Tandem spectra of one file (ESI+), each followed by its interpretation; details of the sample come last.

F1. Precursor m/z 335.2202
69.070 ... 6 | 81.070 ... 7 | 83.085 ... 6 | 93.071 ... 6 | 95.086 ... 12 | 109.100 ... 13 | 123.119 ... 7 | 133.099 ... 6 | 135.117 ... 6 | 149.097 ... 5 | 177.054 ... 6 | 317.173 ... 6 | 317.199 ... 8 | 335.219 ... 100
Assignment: Composition C18H32NaO4+; not identified further. This ion alone may not settle the call. (p = 0.92).
Peak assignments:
- m/z 69.070 C5H9+
- m/z 81.070 C6H9+
- m/z 83.085 C6H11+
- m/z 95.086 C7H11+
- m/z 109.100 C8H13+
- m/z 135.117 C10H15+
- m/z 149.097 C10H13O+
- m/z 335.219 C18H32NaO4+ precursor

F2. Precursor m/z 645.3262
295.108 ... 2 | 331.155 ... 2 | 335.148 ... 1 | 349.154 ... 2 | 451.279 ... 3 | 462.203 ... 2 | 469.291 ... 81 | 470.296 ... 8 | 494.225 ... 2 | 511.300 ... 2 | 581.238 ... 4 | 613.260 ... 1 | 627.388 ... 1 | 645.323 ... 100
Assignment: Likely formula C33H50O11 ([M+Na]+, ion C33H50NaO11+). Likely class: Steroids and steroid derivatives. (p = 0.95).
Peak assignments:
- m/z 469.291 C27H42NaO5+
- m/z 645.323 C33H50NaO11+ precursor

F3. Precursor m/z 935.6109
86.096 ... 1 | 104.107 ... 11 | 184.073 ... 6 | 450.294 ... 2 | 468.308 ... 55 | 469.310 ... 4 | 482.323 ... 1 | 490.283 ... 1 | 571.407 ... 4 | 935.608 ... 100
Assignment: Composition C44H93N2O14P2+; not identified further. Likely class: Glycerophospholipids. (p = 0.98).
Peak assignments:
- m/z 104.107 C5H14NO+
- m/z 184.073 C5H15NO4P+
- m/z 468.308 C22H47NO7P+
- m/z 935.608 C44H93N2O14P2+ precursor

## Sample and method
Sample origin: Homo sapiens
Mass spectrometer: 6545 Q-TOF LC/MS
Dose: 40 uL injection
Title: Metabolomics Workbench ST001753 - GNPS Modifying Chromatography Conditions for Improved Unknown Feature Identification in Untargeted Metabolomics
Tags: GNPS
